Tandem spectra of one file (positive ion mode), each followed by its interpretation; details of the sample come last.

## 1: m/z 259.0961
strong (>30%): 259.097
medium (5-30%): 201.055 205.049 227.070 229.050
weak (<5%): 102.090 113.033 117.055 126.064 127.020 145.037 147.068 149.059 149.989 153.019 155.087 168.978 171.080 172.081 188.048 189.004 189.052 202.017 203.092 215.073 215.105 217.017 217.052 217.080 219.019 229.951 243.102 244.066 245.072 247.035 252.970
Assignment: Composition C15H15O4+; not identified further. tR 0.4 min.
Candidates for C15H14O4 [M+H]+, with the chance of each: 9% 5-Methoxyseselin, COc1cc2c(c3oc(=O)ccc13)C=CC(C)(C)O2; 7% Xanthoxyletin, COc1c2c(cc3oc(=O)ccc13)OC(C)(C)C=C2; 4% 6-methoxy-8,8-dimethyl-2H,8H-pyrano[3,2-g]chromen-2-one, COC1=CC(C)(C)Oc2cc3oc(=O)ccc3cc21; 80% something else
Assigned peaks: m/z 117.055 C5H9O3+ loss of C10H6O; m/z 149.059 C9H9O2+ loss of C6H6O2; m/z 153.019 C7H5O4+ loss of C8H10; m/z 171.080 C12H11O+ loss of C3H4O3; m/z 201.055 C12H9O3+ loss of C3H6O; m/z 205.049 C11H9O4+ loss of C4H6; m/z 215.105 C14H15O2+ loss of CO2; m/z 227.070 C14H11O3+ loss of CH4O; m/z 229.050 C13H9O4+ loss of C2H6; m/z 259.097 C15H15O4+ (precursor)

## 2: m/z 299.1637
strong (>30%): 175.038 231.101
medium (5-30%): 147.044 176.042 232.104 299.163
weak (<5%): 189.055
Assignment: Composition C19H23O3+; not identified further. tR 8.1 min.
Assigned peaks: m/z 147.044 C9H7O2+ loss of C10H16O; m/z 175.038 C10H7O3+ loss of C9H16; m/z 231.101 C14H15O3+ loss of C5H8; m/z 299.163 C19H23O3+ (precursor)

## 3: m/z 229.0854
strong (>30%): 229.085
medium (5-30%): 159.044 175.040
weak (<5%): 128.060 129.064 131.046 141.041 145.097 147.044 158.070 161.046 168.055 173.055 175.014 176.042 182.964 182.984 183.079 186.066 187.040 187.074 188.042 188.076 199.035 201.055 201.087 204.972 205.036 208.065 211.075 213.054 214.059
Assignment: Ion C14H13O3+, likely [M+H]+ of C14H12O3; structure open. tR 0.9 min.
Candidates for C14H12O3 [M+H]+, with the chance of each: 19% Seselin, CC1(C)C=Cc2c(ccc3ccc(=O)oc23)O1; 11% Xanthyletin, CC1(C)C=Cc2cc3ccc(=O)oc3cc2O1; 70% something else
Assigned peaks: m/z 147.044 C9H7O2+ loss of C5H6O; m/z 159.044 C10H7O2+ loss of C4H6O; m/z 175.040 C10H7O3+ loss of C4H6; m/z 183.079 C13H11O+ loss of CH2O2; m/z 187.040 C11H7O3+ loss of C3H6; m/z 187.074 C12H11O2+ loss of C2H2O; m/z 201.055 C12H9O3+ loss of C2H4; m/z 211.075 C14H11O2+ loss of H2O; m/z 213.054 C13H9O3+ loss of CH4; m/z 229.085 C14H13O3+ (precursor)

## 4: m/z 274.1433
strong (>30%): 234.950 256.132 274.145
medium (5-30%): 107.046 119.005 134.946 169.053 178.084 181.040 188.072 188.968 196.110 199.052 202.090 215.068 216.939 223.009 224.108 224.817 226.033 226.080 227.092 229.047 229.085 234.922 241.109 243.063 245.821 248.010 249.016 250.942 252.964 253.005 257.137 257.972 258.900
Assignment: Composition C16H20NO3+; not identified further. tR 4.1 min.
Assigned peaks: m/z 196.110 C14H14N+ loss of C2H6O3; m/z 215.068 C13H11O3+ loss of C3H9N; m/z 224.108 C15H14NO+ loss of CH6O2; m/z 229.085 C14H13O3+ loss of C2H7N; m/z 256.132 C16H18NO2+ loss of H2O; m/z 274.145 C16H20NO3+ (precursor)

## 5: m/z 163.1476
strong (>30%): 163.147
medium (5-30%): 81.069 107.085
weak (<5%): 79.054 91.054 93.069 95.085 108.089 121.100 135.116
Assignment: Composition C12H19+; not identified further. tR 8.0 min.
Assigned peaks: m/z 79.054 C6H7+ loss of C6H12; m/z 81.069 C6H9+ loss of C6H10; m/z 93.069 C7H9+ loss of C5H10; m/z 95.085 C7H11+ loss of C5H8; m/z 107.085 C8H11+ loss of C4H8; m/z 121.100 C9H13+ loss of C3H6; m/z 135.116 C10H15+ loss of C2H4; m/z 163.147 C12H19+ (precursor)

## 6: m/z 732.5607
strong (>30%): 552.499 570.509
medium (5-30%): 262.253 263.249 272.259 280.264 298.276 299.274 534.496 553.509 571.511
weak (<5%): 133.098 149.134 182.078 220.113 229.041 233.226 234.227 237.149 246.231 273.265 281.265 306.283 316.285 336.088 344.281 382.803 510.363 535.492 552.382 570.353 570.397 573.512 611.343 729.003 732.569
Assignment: Ion C40H78NO10+, likely [M+H]+ of C40H77NO10; structure open. Likely class: Sphingolipids. tR 11.2 min.
Assigned peaks: m/z 262.253 C18H32N+; m/z 272.259 C16H34NO2+; m/z 280.264 C18H34NO+; m/z 299.274 C22H35+; m/z 316.285 C18H38NO3+; m/z 552.499 C34H66NO4+ loss of C6H12O6; m/z 570.509 C34H68NO5+ loss of C6H10O5

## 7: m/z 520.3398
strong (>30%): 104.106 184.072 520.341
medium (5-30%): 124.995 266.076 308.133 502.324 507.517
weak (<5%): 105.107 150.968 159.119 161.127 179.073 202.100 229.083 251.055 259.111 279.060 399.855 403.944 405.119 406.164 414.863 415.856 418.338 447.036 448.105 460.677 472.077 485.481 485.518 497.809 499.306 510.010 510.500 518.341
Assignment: Level 3: LPC 18:2 | C26H50NO7P | [M+H]+. tR 7.0 min.
Assigned peaks: m/z 104.106 C5H14NO+; m/z 184.072 C5H15NO4P+; m/z 266.076 C9H17NO6P+; m/z 502.324 C26H49NO6P+ loss of H2O; m/z 520.341 C26H51NO7P+ (precursor)

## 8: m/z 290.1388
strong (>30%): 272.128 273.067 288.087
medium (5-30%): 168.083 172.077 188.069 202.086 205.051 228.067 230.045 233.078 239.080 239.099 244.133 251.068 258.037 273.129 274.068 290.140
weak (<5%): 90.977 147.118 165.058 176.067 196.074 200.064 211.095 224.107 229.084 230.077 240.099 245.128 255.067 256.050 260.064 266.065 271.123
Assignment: Ion C16H20NO4+, likely [M+H]+ of C16H19NO4; structure open. tR 3.6 min.
Assigned peaks: m/z 188.069 C11H10NO2+ loss of C5H10O2; m/z 196.074 C13H10NO+ loss of C3H10O3; m/z 202.086 C12H12NO2+ loss of C4H8O2; m/z 211.095 C11H15O4+ loss of C5H5N; m/z 228.067 C13H10NO3+ loss of C3H10O; m/z 229.084 C14H13O3+ loss of C2H7NO; m/z 233.078 C13H13O4+ loss of C3H7N; m/z 244.133 C15H18NO2+ loss of CH2O2; m/z 272.128 C16H18NO3+ loss of H2O; m/z 290.140 C16H20NO4+ (precursor)

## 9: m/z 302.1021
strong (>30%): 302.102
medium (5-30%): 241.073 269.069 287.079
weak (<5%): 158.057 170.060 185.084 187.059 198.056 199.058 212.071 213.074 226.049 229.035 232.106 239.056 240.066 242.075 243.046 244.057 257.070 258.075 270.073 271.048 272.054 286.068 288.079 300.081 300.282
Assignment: Ion C16H16NO5+, likely [M+H]+ of C16H15NO5; structure open. tR 4.4 min.
Candidates for C16H15NO5 [M+H]+, with the chance of each: 15% Citpressine I, COc1cc(O)c2c(=O)c3ccc(O)c(OC)c3n(C)c2c1; 5% grandisine I, COc1cc(O)c2c(=O)c3ccc(OC)c(O)c3n(C)c2c1; 80% something else
Assigned peaks: m/z 170.060 C11H8NO+ loss of C5H8O4; m/z 198.056 C12H8NO2+ loss of C4H8O3; m/z 213.074 C10H13O5+ loss of C6H3N; m/z 226.049 C13H8NO3+ loss of C3H8O2; m/z 258.075 C14H12NO4+ loss of C2H4O; m/z 272.054 C14H10NO5+ loss of C2H6; m/z 286.068 C15H12NO5+ loss of CH4; m/z 302.102 C16H16NO5+ (precursor)

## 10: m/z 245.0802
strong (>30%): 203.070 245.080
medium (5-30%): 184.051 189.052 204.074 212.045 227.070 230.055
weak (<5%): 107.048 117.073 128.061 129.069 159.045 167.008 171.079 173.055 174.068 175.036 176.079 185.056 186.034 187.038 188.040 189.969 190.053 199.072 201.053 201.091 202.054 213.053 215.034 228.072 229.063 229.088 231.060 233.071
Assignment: Ion C14H13O4+, likely [M+H]+ of C14H12O4; structure open. tR 3.9 min.
Candidates for C14H12O4 [M+H]+, with the chance of each: 12% 7-methoxy-8-[(E)-3-oxobut-1-enyl]chromen-2-one, COc1ccc2ccc(=O)oc2c1C=CC(C)=O; 7% Suberenone, COc1cc2oc(=O)ccc2cc1C=CC(C)=O; 81% something else
Assigned peaks: m/z 187.038 C11H7O3+ loss of C3H6O; m/z 203.070 C12H11O3+ loss of C2H2O; m/z 213.053 C13H9O3+ loss of CH4O; m/z 215.034 C12H7O4+ loss of C2H6; m/z 227.070 C14H11O3+ loss of H2O; m/z 245.080 C14H13O4+ (precursor)

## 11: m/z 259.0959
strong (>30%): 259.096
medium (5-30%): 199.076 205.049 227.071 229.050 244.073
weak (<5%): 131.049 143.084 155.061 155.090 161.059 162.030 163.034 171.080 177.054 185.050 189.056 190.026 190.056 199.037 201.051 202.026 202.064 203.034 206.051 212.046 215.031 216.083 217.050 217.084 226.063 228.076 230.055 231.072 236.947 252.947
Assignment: Composition C15H15O4+; not identified further. tR 4.7 min.
Assigned peaks: m/z 131.049 C9H7O+ loss of C6H8O3; m/z 161.059 C10H9O2+ loss of C5H6O2; m/z 171.080 C12H11O+ loss of C3H4O3; m/z 177.054 C10H9O3+ loss of C5H6O; m/z 199.037 C12H7O3+ loss of C3H8O; m/z 199.076 C13H11O2+ loss of C2H4O2; m/z 203.034 C11H7O4+ loss of C4H8; m/z 205.049 C11H9O4+ loss of C4H6; m/z 217.050 C12H9O4+ loss of C3H6; m/z 217.084 C13H13O3+ loss of C2H2O; m/z 227.071 C14H11O3+ loss of CH4O; m/z 229.050 C13H9O4+ loss of C2H6; m/z 259.096 C15H15O4+ (precursor)

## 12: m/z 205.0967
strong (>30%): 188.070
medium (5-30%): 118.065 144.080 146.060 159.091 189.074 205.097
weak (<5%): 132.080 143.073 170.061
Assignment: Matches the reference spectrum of Tryptophan. Formula C11H12N2O2, ion [M+H]+, structure NC(Cc1c[nH]c2ccccc12)C(=O)O. Alternative with the same formula: O=C(O)CNCc1c[nH]c2ccccc12. tR 1.3 min.
Assigned peaks: m/z 118.065 C8H8N+ loss of C3H5NO2; m/z 132.080 C9H10N+ loss of C2H3NO2; m/z 144.080 C10H10N+ loss of CH3NO2; m/z 146.060 C9H8NO+ loss of C2H5NO; m/z 159.091 C10H11N2+ loss of CH2O2; m/z 170.061 C11H8NO+ loss of H2O + NH3; m/z 188.070 C11H10NO2+ loss of NH3; m/z 205.097 C11H13N2O2+ (precursor)

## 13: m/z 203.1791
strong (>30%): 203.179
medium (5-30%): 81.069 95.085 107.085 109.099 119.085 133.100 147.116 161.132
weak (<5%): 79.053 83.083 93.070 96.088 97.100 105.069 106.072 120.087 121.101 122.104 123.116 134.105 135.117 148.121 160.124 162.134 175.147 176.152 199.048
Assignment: Composition C15H23+; not identified further. tR 8.1 min.
Assigned peaks: m/z 81.069 C6H9+ loss of C9H14; m/z 95.085 C7H11+ loss of C8H12; m/z 97.100 C7H13+ loss of C8H10; m/z 105.069 C8H9+ loss of C7H14; m/z 107.085 C8H11+ loss of C7H12; m/z 119.085 C9H11+ loss of C6H12; m/z 121.101 C9H13+ loss of C6H10; m/z 123.116 C9H15+ loss of C6H8; m/z 133.100 C10H13+ loss of C5H10; m/z 135.117 C10H15+ loss of C5H8; m/z 147.116 C11H15+ loss of C4H8; m/z 161.132 C12H17+ loss of C3H6; m/z 175.147 C13H19+ loss of C2H4; m/z 203.179 C15H23+ (precursor)

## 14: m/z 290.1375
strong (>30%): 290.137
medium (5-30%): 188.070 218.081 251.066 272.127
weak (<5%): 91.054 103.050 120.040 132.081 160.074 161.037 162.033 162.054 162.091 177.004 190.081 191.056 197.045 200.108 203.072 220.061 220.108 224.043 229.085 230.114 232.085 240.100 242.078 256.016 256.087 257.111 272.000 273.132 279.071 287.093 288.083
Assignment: Ion C16H20NO4+, likely [M+H]+ of C16H19NO4; structure open. tR 2.2 min.
Candidates for C16H19NO4 [M+H]+, with the chance of each: 12% Balfourodine, COc1cccc2c(=O)c3c(n(C)c12)OC(C(C)(C)O)C3; 12% COc1cccc2c3c(c(=O)n(C)c12)CC(C(C)(C)O)O3; 7% COc1c2c(nc3c(OC)cccc13)OC(C)(C)C(O)C2; 4% COc1c2c(nc3c(OC)cccc13)OC(C(C)(C)O)C2; 65% something else
Assigned peaks: m/z 91.054 C7H7+ loss of C9H13NO4; m/z 132.081 C9H10N+ loss of C7H10O4; m/z 160.074 C10H10NO+ loss of C6H10O3; m/z 162.054 C9H8NO2+ loss of C7H12O2; m/z 162.091 C10H12NO+ loss of C6H8O3; m/z 188.070 C11H10NO2+ loss of C5H10O2; m/z 200.108 C13H14NO+ loss of C3H6O3; m/z 218.081 C12H12NO3+ loss of C4H8O; m/z 220.061 C11H10NO4+ loss of C5H10; m/z 229.085 C14H13O3+ loss of C2H7NO; m/z 240.100 C15H14NO2+ loss of CH6O2; m/z 272.127 C16H18NO3+ loss of H2O; m/z 290.137 C16H20NO4+ (precursor)

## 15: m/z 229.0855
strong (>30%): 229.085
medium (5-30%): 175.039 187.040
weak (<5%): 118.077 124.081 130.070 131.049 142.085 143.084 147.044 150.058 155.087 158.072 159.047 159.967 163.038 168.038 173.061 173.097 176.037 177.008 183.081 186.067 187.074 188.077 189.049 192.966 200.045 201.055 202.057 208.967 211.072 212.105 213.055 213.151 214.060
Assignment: Composition C14H13O3+; not identified further. tR 0.4 min.
Assigned peaks: m/z 131.049 C9H7O+ loss of C5H6O2; m/z 143.084 C11H11+ loss of C3H2O3; m/z 147.044 C9H7O2+ loss of C5H6O; m/z 163.038 C9H7O3+ loss of C5H6; m/z 173.097 C12H13O+ loss of C2O2; m/z 175.039 C10H7O3+ loss of C4H6; m/z 183.081 C13H11O+ loss of CH2O2; m/z 187.040 C11H7O3+ loss of C3H6; m/z 187.074 C12H11O2+ loss of C2H2O; m/z 201.055 C12H9O3+ loss of C2H4; m/z 213.055 C13H9O3+ loss of CH4; m/z 229.085 C14H13O3+ (precursor)

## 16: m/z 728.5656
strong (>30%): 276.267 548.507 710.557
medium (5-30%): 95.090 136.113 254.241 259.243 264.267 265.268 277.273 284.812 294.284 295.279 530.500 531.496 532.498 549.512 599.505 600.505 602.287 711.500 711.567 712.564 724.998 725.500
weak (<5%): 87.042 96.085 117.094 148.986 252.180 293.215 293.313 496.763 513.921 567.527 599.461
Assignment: Lipid HexCer 35:2;O3 (C41H77NO9, [M+H]+); chains and positions are not fixed. tR 12.0 min.
Assigned peaks: m/z 136.113 C9H14N+; m/z 252.180 C11H26NO5+; m/z 259.243 C19H31+; m/z 264.267 C18H34N+; m/z 276.267 C19H34N+; m/z 531.496 C32H67O5+ loss of C9H11NO4; m/z 548.507 C35H66NO3+ loss of C6H12O6; m/z 599.461 C38H63O5+ loss of C3H15NO4; m/z 599.505 C39H67O4+ loss of C2H11NO5; m/z 710.557 C41H76NO8+ loss of H2O

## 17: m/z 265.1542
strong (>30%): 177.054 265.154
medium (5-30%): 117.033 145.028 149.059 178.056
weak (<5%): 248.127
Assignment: Neutral formula C14H20N2O3 ([M+H]+); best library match Feruloylputrescine, SMILES COc1cc(C=CC(=O)NCCCCN)ccc1O. tR 1.6 min.
Assigned peaks: m/z 117.033 C8H5O+ loss of C6H16N2O2; m/z 145.028 C9H5O2+ loss of C5H16N2O; m/z 149.059 C9H9O2+ (*C=Cc1ccc(O)c(OC)c1); m/z 177.054 C10H9O3+ feruloyl acylium; m/z 248.127 C14H18NO3+ loss of NH3; m/z 265.154 C14H21N2O3+ (precursor)

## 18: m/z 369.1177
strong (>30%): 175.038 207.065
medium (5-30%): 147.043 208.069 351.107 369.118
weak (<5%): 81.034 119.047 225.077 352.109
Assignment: Composition C17H21O9+; not identified further. Likely class: Cinnamic acids and derivatives. tR 2.8 min.
Assigned peaks: m/z 119.047 C8H7O+; m/z 147.043 C9H7O2+; m/z 175.038 C10H7O3+ loss of C7H14O6; m/z 207.065 C11H11O4+ loss of C6H10O5; m/z 351.107 C17H19O8+ loss of H2O; m/z 369.118 C17H21O9+ (precursor)

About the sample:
Species: Citrus sinensis
Mass spectrometer: maXis 4G
Preparation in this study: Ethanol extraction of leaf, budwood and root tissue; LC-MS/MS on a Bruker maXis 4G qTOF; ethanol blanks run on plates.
Strain: Valencia scion
Disease rating: 3
Extract: ethanol
Material: Roots
Genotype: rootstock Swingle
Setting: orchard grove
Title: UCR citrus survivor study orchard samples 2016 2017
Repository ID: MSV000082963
